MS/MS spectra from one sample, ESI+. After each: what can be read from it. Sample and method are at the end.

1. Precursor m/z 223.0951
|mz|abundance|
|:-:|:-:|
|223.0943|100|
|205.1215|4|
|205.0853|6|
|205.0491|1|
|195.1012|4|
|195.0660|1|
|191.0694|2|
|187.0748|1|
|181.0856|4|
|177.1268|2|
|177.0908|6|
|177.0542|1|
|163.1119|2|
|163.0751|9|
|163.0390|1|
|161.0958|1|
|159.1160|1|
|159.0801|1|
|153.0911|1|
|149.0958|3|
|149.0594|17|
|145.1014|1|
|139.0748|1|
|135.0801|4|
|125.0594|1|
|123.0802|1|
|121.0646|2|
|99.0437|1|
The ion is C12H15O4+. Retention 3.7 min.
Annotated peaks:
m/z 223.0943 C12H15O4+ (precursor)
m/z 205.0853 C12H13O3+ loss of H2O
m/z 195.1012 C11H15O3+ loss of CO
m/z 191.0694 C11H11O3+ loss of CH4O
m/z 187.0748 C12H11O2+ loss of 2 H2O
m/z 181.0856 C10H13O3+ loss of C2H2O
m/z 177.0908 C11H13O2+ loss of CH2O2
m/z 177.0542 C10H9O3+ loss of C2H6O
m/z 163.0751 C10H11O2+ loss of C2H4O2
m/z 163.0390 C9H7O3+ loss of C3H8O
m/z 161.0958 C11H13O+ loss of CH2O3
m/z 159.0801 C11H11O+ loss of CH2O2 + H2O
m/z 153.0911 C9H13O2+ loss of C3H2O2
m/z 149.0958 C10H13O+ loss of C2H2O3
m/z 149.0594 C9H9O2+ loss of C3H6O2
m/z 145.1014 C11H13+ loss of CH2O4
m/z 139.0748 C8H11O2+ loss of C4H4O2
m/z 135.0801 C9H11O+ loss of C3H4O3
m/z 125.0594 C7H9O2+ loss of C5H6O2
m/z 123.0802 C8H11O+
m/z 121.0646 C8H9O+
m/z 99.0437 C5H7O2+

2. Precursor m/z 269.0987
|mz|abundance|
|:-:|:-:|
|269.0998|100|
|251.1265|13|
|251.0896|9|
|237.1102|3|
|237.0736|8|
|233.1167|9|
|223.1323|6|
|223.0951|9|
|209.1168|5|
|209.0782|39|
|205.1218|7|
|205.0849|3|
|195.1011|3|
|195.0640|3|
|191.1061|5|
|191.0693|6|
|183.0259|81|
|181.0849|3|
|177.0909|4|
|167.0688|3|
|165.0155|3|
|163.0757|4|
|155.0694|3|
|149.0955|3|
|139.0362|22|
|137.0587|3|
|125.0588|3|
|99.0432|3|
C11H18NaO6+; most likely C11H18O6 as [M+Na]+. No structure assigned. Retention 4.0 min.
Annotated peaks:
m/z 269.0998 C11H18NaO6+ (precursor)
m/z 209.0782 C9H14NaO4+ loss of C2H4O2
m/z 191.0693 C11H11O3+ loss of H7NaO3
m/z 183.0259 C6H8NaO5+ loss of C5H10O
m/z 177.0909 C11H13O2+ loss of H5NaO4
m/z 167.0688 C9H11O3+
m/z 165.0155 C6H6NaO4+
m/z 163.0757 C10H11O2+
m/z 139.0362 C5H8NaO3+
m/z 99.0432 C5H7O2+

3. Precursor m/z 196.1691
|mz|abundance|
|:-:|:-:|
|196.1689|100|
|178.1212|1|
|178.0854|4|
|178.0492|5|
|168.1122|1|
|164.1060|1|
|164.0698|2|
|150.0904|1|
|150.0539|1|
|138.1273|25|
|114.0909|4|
The ion is C12H22NO+. Retention 2.4 min.
Annotated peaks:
m/z 196.1689 C12H22NO+ (precursor)
m/z 138.1273 C9H16N+ loss of C3H6O
m/z 114.0909 C6H12NO+ loss of C6H10

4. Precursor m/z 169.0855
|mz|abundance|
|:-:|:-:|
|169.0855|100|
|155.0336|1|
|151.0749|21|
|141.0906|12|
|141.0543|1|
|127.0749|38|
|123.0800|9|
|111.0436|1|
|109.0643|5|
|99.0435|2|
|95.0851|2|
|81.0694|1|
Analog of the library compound (O=C1CCc2ccc(O)cc2O1); mass difference +4.0313, +H4. (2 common, 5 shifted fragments) So [M+H]+ of C9H12O3. Treat the relationship as a lead only. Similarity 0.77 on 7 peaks. Retention 2.6 min.
Annotated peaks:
m/z 169.0855 C9H13O3+ (precursor)
m/z 151.0749 C9H11O2+ loss of H2O
m/z 141.0906 C8H13O2+ loss of CO
m/z 127.0749 C7H11O2+ loss of C2H2O
m/z 123.0800 C8H11O+ loss of CH2O2

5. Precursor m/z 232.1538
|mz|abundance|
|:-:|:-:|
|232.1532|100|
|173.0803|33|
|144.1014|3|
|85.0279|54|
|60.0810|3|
Lipid CAR 4:0 (C11H22NO4, [M]+), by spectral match. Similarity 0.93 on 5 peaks. Retention 1.8 min.
Annotated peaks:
m/z 232.1532 C11H22NO4+ (precursor)
m/z 173.0803 C8H13O4+ loss of C3H9N
m/z 144.1014 C7H14NO2+ loss of C4H8O2
m/z 85.0279 C4H5O2+
m/z 60.0810 C3H10N+

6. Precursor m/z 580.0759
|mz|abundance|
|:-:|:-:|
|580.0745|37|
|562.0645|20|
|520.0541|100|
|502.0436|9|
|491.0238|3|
Level 4: C23H11F2N9O8 | [M+H]+. Retention 8.2 min.
Annotated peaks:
m/z 580.0745 C23H12F2N9O8+ (precursor)
m/z 562.0645 C23H10F2N9O7+ loss of H2O

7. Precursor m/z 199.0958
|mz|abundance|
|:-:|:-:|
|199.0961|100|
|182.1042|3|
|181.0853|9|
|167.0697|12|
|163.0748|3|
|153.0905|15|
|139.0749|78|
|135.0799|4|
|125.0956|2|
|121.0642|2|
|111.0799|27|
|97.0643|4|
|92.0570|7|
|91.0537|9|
Level 3: related to the [M+H-H2O]+ ion of 3-hydroxy-4,6-nonadienoic acid, CCC=CC=CC(O)CC(=O)O, with +CH2O2 (+46.0055 Da). (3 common, 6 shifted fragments) Ion formula C10H15O4+. Treat the relationship as a lead only. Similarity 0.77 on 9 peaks. Retention 3.9 min.
Annotated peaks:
m/z 199.0961 C10H15O4+ (precursor)
m/z 181.0853 C10H13O3+ loss of H2O
m/z 163.0748 C10H11O2+ loss of 2 H2O
m/z 153.0905 C9H13O2+ loss of CH2O2
m/z 139.0749 C8H11O2+ loss of C2H4O2
m/z 135.0799 C9H11O+ loss of CH2O2 + H2O
m/z 111.0799 C7H11O+ loss of C3H4O3
m/z 91.0537 C7H7+

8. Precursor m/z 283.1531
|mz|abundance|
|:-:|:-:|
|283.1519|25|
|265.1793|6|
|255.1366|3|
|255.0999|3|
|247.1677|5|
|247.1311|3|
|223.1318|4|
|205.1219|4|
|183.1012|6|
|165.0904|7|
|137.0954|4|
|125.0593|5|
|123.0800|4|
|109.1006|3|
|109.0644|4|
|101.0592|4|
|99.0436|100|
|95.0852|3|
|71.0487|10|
The ion is C15H23O5+. Retention 7.0 min.
Annotated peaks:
m/z 283.1519 C15H23O5+ (precursor)
m/z 223.1318 C13H19O3+ loss of C2H4O2
m/z 205.1219 C13H17O2+ loss of C2H6O3
m/z 183.1012 C10H15O3+
m/z 165.0904 C10H13O2+
m/z 125.0593 C7H9O2+
m/z 123.0800 C8H11O+
m/z 99.0436 C5H7O2+
m/z 71.0487 C4H7O+

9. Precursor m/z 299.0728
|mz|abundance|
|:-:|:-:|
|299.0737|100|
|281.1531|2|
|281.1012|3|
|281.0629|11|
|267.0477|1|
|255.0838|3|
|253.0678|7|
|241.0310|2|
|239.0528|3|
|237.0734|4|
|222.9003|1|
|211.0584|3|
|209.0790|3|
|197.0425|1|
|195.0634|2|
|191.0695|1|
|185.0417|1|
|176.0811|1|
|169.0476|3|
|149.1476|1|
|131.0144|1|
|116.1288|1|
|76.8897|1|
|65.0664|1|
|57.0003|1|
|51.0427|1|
C11H16NaO8+; most likely C11H16O8 as [M+Na]+. No structure assigned. Retention 1.9 min.
Annotated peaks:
m/z 299.0737 C11H16NaO8+ (precursor)
m/z 281.0629 C11H14NaO7+ loss of H2O
m/z 255.0838 C10H16NaO6+ loss of CO2
m/z 253.0678 C10H14NaO6+ loss of CH2O2
m/z 241.0310 C8H10NaO7+ loss of C3H6O
m/z 237.0734 C10H14NaO5+ loss of CH2O3
m/z 211.0584 C10H11O5+ loss of CH5NaO3
m/z 185.0417 C6H10NaO5+

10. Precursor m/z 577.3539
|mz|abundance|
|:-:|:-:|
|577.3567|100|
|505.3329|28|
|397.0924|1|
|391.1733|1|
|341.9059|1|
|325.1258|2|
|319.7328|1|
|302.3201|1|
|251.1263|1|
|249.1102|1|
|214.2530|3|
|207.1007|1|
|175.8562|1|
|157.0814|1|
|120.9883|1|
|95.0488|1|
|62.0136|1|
C27H54NaO11+; most likely C27H54O11 as [M+Na]+. No structure assigned. Class: Organooxygen compounds. Another ion of the same compound would help confirm this. Retention 7.9 min.
Annotated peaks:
m/z 577.3567 C27H54NaO11+ (precursor)
m/z 505.3329 C24H50NaO9+ loss of C3H4O2
m/z 251.1263 C14H19O4+
m/z 207.1007 C12H15O3+

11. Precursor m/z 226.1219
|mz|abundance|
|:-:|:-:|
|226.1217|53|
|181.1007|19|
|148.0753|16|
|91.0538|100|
C15H16NO+; most likely C15H15NO as [M+H]+. No structure assigned. Retention 7.8 min.
Possible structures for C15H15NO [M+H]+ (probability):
N,N-dibenzylformamide, O=CN(Cc1ccccc1)Cc1ccccc1: 0.35
N-Benzyl-2-phenylacetamide, O=C(Cc1ccccc1)NCc1ccccc1: 0.12
none of these: 0.53
Annotated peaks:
m/z 226.1217 C15H16NO+ (precursor)
m/z 181.1007 C14H13+ loss of CH3NO
m/z 148.0753 C9H10NO+ loss of C6H6
m/z 91.0538 C7H7+

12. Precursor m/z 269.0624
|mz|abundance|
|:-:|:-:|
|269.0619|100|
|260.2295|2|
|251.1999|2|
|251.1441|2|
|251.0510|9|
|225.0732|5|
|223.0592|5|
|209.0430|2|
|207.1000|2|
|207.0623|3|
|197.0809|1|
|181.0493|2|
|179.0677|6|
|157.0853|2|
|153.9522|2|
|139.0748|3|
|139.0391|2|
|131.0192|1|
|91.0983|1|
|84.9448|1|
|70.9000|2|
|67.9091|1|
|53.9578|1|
The ion is C10H14NaO7+. Retention 1.5 min.
Annotated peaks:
m/z 269.0619 C10H14NaO7+ (precursor)
m/z 251.0510 C10H12NaO6+ loss of H2O
m/z 225.0732 C9H14NaO5+ loss of CO2
m/z 209.0430 C10H9O5+ loss of H5NaO2
m/z 207.0623 C9H12NaO4+ loss of CH2O3
m/z 181.0493 C9H9O4+ loss of CH5NaO3
m/z 179.0677 C8H12NaO3+ loss of C2H2O4
m/z 157.0853 C8H13O3+
m/z 139.0748 C8H11O2+
m/z 139.0391 C7H7O3+

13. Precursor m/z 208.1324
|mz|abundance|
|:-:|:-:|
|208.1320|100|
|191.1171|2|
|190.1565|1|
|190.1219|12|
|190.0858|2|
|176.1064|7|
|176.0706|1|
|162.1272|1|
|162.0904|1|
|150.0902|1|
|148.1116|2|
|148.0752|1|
The ion is C12H18NO2+. Retention 0.6 min.
Annotated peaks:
m/z 208.1320 C12H18NO2+ (precursor)
m/z 190.1219 C12H16NO+ loss of H2O
m/z 176.1064 C11H14NO+ loss of CH4O
m/z 162.1272 C11H16N+ loss of CH2O2
m/z 162.0904 C10H12NO+ loss of C2H6O
m/z 150.0902 C9H12NO+ loss of C3H6O
m/z 148.1116 C10H14N+ loss of C2H4O2
m/z 148.0752 C9H10NO+ loss of C3H8O

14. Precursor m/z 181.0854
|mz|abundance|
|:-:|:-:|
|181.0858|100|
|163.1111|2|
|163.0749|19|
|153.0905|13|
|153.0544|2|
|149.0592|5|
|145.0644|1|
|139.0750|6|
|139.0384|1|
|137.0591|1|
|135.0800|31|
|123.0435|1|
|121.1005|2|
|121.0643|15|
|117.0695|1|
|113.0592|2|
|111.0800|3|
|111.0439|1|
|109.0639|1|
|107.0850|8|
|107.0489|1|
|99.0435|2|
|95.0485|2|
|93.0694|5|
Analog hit: 3,4-dihydroxyphenylglycol | OCC(O)c1ccc(O)c(O)c1 | [M+H-H2O]+ | delta +28.0313 | +C2H4. 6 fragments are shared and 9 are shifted. Ion formula C10H13O3+. The formula is firmer than the structure. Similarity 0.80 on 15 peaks. Retention 3.2 min.
Annotated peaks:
m/z 181.0858 C10H13O3+ (precursor)
m/z 163.0749 C10H11O2+ loss of H2O
m/z 153.0905 C9H13O2+ loss of CO
m/z 153.0544 C8H9O3+ loss of C2H4
m/z 139.0750 C8H11O2+ loss of C2H2O
m/z 139.0384 C7H7O3+ loss of C3H6
m/z 137.0591 C8H9O2+ loss of C2H4O
m/z 135.0800 C9H11O+ loss of CH2O2
m/z 123.0435 C7H7O2+ loss of C3H6O
m/z 121.0643 C8H9O+ loss of C2H4O2
m/z 111.0800 C7H11O+ loss of C3H2O2
m/z 111.0439 C6H7O2+ loss of C4H6O
m/z 107.0850 C8H11+ loss of C2H2O3
m/z 107.0489 C7H7O+ loss of C3H6O2
m/z 95.0485 C6H7O+ loss of C4H6O2
m/z 93.0694 C7H9+ loss of C3H4O3

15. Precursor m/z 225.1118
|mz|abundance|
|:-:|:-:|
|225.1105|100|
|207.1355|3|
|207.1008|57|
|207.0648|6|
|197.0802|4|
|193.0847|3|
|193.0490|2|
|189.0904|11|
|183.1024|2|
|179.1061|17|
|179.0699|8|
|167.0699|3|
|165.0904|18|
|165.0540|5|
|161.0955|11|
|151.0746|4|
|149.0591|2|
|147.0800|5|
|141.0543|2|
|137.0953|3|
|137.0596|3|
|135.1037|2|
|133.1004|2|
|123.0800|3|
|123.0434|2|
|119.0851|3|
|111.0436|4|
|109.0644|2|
C12H17O4+; most likely C12H16O4 as [M+H]+. No structure assigned. Retention 3.8 min.
Annotated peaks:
m/z 225.1105 C12H17O4+ (precursor)
m/z 207.1008 C12H15O3+ loss of H2O
m/z 197.0802 C10H13O4+ loss of C2H4
m/z 193.0847 C11H13O3+ loss of CH4O
m/z 189.0904 C12H13O2+ loss of 2 H2O
m/z 179.1061 C11H15O2+ loss of CH2O2
m/z 179.0699 C10H11O3+ loss of C2H6O
m/z 167.0699 C9H11O3+ loss of C3H6O
m/z 165.0904 C10H13O2+ loss of C2H4O2
m/z 165.0540 C9H9O3+ loss of C3H8O
m/z 161.0955 C11H13O+ loss of CH2O2 + H2O
m/z 151.0746 C9H11O2+ loss of C3H6O2
m/z 147.0800 C10H11O+ loss of C2H6O3
m/z 137.0953 C9H13O+ loss of C3H4O3
m/z 137.0596 C8H9O2+ loss of C4H8O2
m/z 123.0800 C8H11O+
m/z 123.0434 C7H7O2+
m/z 119.0851 C9H11+
m/z 111.0436 C6H7O2+
m/z 109.0644 C7H9O+

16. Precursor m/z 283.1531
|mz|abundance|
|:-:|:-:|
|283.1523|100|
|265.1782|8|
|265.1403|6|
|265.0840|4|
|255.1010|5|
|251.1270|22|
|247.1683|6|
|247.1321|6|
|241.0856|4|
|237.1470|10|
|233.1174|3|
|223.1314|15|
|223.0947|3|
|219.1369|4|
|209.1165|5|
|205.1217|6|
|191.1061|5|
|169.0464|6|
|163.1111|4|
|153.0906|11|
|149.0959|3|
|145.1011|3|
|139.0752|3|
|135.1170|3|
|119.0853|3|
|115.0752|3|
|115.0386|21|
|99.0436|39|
C15H23O5+; most likely C15H22O5 as [M+H]+. No structure assigned. Retention 6.6 min.
Possible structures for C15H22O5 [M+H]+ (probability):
artemisinin, CC1CCC2C(C)C(=O)OC3OC4(C)CCC1C32OO4: 0.21
none of these: 0.79
Annotated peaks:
m/z 283.1523 C15H23O5+ (precursor)
m/z 251.1270 C14H19O4+ loss of CH4O
m/z 247.1321 C15H19O3+ loss of 2 H2O
m/z 237.1470 C14H21O3+ loss of CH2O2
m/z 223.1314 C13H19O3+ loss of C2H4O2
m/z 223.0947 C12H15O4+ loss of C3H8O
m/z 219.1369 C14H19O2+ loss of CH2O2 + H2O
m/z 209.1165 C12H17O3+ loss of C3H6O2
m/z 205.1217 C13H17O2+ loss of C2H6O3
m/z 191.1061 C12H15O2+ loss of C3H8O3
m/z 163.1111 C11H15O+
m/z 153.0906 C9H13O2+
m/z 149.0959 C10H13O+
m/z 145.1011 C11H13+
m/z 139.0752 C8H11O2+
m/z 135.1170 C10H15+
m/z 119.0853 C9H11+
m/z 115.0752 C6H11O2+
m/z 115.0386 C5H7O3+
m/z 99.0436 C5H7O2+

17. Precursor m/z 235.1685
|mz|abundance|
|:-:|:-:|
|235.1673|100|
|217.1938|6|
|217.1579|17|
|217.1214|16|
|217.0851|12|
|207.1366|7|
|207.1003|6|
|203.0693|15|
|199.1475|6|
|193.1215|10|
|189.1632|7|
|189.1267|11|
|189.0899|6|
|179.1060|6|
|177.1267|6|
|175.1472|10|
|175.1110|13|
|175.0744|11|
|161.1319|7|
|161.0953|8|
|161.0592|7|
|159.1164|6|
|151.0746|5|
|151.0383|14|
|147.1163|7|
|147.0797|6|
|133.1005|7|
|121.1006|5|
The ion is C15H23O2+. Retention 6.9 min.
Annotated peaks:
m/z 235.1673 C15H23O2+ (precursor)
m/z 217.1579 C15H21O+ loss of H2O
m/z 207.1366 C13H19O2+ loss of C2H4
m/z 199.1475 C15H19+ loss of 2 H2O
m/z 193.1215 C12H17O2+ loss of C3H6
m/z 189.1632 C14H21+ loss of CH2O2
m/z 189.1267 C13H17O+ loss of C2H6O
m/z 179.1060 C11H15O2+ loss of C4H8
m/z 177.1267 C12H17O+ loss of C3H6O
m/z 175.1472 C13H19+ loss of C2H4O2
m/z 175.1110 C12H15O+ loss of C3H8O
m/z 161.1319 C12H17+ loss of C3H6O2
m/z 161.0953 C11H13O+ loss of C4H10O
m/z 159.1164 C12H15+ loss of C3H8O2
m/z 151.0746 C9H11O2+ loss of C6H12
m/z 147.1163 C11H15+ loss of C4H8O2
m/z 147.0797 C10H11O+ loss of C5H12O
m/z 133.1005 C10H13+
m/z 121.1006 C9H13+

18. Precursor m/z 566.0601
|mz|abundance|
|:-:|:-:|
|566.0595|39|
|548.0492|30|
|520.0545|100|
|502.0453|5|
The ion is best explained as C19H20NO19+. Retention 7.8 min.
Annotated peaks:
m/z 566.0595 C19H20NO19+ (precursor)
m/z 548.0492 C19H18NO18+ loss of H2O
m/z 520.0545 C18H18NO17+ loss of CH2O2
m/z 502.0453 C18H16NO16+ loss of CH2O2 + H2O

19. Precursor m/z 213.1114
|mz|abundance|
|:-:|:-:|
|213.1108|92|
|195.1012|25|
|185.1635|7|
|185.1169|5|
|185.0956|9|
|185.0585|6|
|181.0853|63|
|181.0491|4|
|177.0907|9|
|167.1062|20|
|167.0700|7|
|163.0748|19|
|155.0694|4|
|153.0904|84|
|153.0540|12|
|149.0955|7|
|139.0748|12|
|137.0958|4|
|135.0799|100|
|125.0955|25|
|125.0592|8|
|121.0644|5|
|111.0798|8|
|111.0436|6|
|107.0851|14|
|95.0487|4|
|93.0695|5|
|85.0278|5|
The ion is C11H17O4+. Retention 4.2 min.
Annotated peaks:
m/z 213.1108 C11H17O4+ (precursor)
m/z 195.1012 C11H15O3+ loss of H2O
m/z 185.1169 C10H17O3+ loss of CO
m/z 181.0853 C10H13O3+ loss of CH4O
m/z 177.0907 C11H13O2+ loss of 2 H2O
m/z 167.1062 C10H15O2+ loss of CH2O2
m/z 167.0700 C9H11O3+ loss of C2H6O
m/z 163.0748 C10H11O2+ loss of CH6O2
m/z 155.0694 C8H11O3+ loss of C3H6O
m/z 153.0904 C9H13O2+ loss of C2H4O2
m/z 153.0540 C8H9O3+ loss of C3H8O
m/z 149.0955 C10H13O+ loss of CH2O2 + H2O
m/z 139.0748 C8H11O2+ loss of C3H6O2
m/z 137.0958 C9H13O+ loss of C2H4O3
m/z 135.0799 C9H11O+ loss of C2H6O3
m/z 125.0955 C8H13O+ loss of C3H4O3
m/z 125.0592 C7H9O2+ loss of C4H8O2
m/z 121.0644 C8H9O+ loss of C3H8O3
m/z 111.0798 C7H11O+
m/z 111.0436 C6H7O2+
m/z 107.0851 C8H11+
m/z 95.0487 C6H7O+
m/z 93.0695 C7H9+
m/z 85.0278 C4H5O2+

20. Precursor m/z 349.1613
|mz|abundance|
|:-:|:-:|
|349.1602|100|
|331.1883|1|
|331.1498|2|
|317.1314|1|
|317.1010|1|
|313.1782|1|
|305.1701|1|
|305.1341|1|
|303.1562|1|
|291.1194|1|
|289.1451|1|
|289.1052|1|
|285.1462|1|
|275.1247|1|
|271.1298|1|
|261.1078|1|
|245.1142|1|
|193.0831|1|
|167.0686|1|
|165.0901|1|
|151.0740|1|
C17H26NaO6+; most likely C17H26O6 as [M+Na]+. No structure assigned. Retention 5.6 min.
Annotated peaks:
m/z 349.1602 C17H26NaO6+ (precursor)
m/z 331.1498 C17H24NaO5+ loss of H2O
m/z 305.1341 C15H22NaO5+ loss of C2H4O
m/z 303.1562 C16H24NaO4+ loss of CH2O2
m/z 291.1194 C14H20NaO5+ loss of C3H6O
m/z 275.1247 C14H20NaO4+ loss of C3H6O2
m/z 271.1298 C15H20NaO3+ loss of C2H6O3
m/z 261.1078 C13H18NaO4+ loss of C4H8O2
m/z 245.1142 C13H18NaO3+
m/z 193.0831 C9H14NaO3+
m/z 165.0901 C10H13O2+
m/z 151.0740 C9H11O2+

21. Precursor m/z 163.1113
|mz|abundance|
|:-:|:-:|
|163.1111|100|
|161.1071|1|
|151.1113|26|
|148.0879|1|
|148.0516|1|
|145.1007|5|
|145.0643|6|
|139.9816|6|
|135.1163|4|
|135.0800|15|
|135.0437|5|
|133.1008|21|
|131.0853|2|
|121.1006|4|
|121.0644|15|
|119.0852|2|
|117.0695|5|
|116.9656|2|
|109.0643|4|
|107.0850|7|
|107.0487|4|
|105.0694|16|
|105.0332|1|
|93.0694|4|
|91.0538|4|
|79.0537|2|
The ion is C11H15O+. Retention 4.8 min.
Annotated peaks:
m/z 163.1111 C11H15O+ (precursor)
m/z 145.1007 C11H13+ loss of H2O
m/z 135.1163 C10H15+ loss of CO
m/z 135.0800 C9H11O+ loss of C2H4
m/z 133.1008 C10H13+ loss of CH2O
m/z 131.0853 C10H11+ loss of CH4O
m/z 121.1006 C9H13+ loss of C2H2O
m/z 121.0644 C8H9O+ loss of C3H6
m/z 119.0852 C9H11+ loss of C2H4O
m/z 117.0695 C9H9+ loss of C2H6O
m/z 109.0643 C7H9O+ loss of C4H6
m/z 107.0850 C8H11+ loss of C3H4O
m/z 107.0487 C7H7O+ loss of C4H8
m/z 105.0694 C8H9+ loss of C3H6O
m/z 93.0694 C7H9+ loss of C4H6O
m/z 91.0538 C7H7+ loss of C4H8O
m/z 79.0537 C6H7+ loss of C5H8O

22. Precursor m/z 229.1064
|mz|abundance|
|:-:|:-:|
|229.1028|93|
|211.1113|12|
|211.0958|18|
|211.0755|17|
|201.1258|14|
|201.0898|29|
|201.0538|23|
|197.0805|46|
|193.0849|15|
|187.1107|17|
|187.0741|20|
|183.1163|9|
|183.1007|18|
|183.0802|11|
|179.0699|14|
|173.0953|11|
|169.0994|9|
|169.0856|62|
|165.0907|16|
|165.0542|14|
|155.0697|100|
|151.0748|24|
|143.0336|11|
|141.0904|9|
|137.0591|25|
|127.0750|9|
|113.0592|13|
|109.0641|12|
C11H17O5+; most likely C11H16O5 as [M+H]+. No structure assigned. Retention 3.9 min.
Annotated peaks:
m/z 211.0958 C11H15O4+ loss of H2O
m/z 197.0805 C10H13O4+ loss of CH4O
m/z 193.0849 C11H13O3+ loss of 2 H2O
m/z 183.1007 C10H15O3+ loss of CH2O2
m/z 179.0699 C10H11O3+ loss of CH6O2
m/z 169.0856 C9H13O3+ loss of C2H4O2
m/z 165.0907 C10H13O2+ loss of CH2O2 + H2O
m/z 165.0542 C9H9O3+ loss of C2H8O2
m/z 155.0697 C8H11O3+ loss of C3H6O2
m/z 151.0748 C9H11O2+ loss of C2H6O3
m/z 143.0336 C6H7O4+ loss of C5H10O
m/z 141.0904 C8H13O2+ loss of C3H4O3
m/z 137.0591 C8H9O2+ loss of C3H8O3
m/z 127.0750 C7H11O2+
m/z 113.0592 C6H9O2+
m/z 109.0641 C7H9O+

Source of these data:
Source given for the study: environmental samples
MS platform: LTQ Orbitrap Elite
Sample metadata: material: sea spray aerosol on filter
Title: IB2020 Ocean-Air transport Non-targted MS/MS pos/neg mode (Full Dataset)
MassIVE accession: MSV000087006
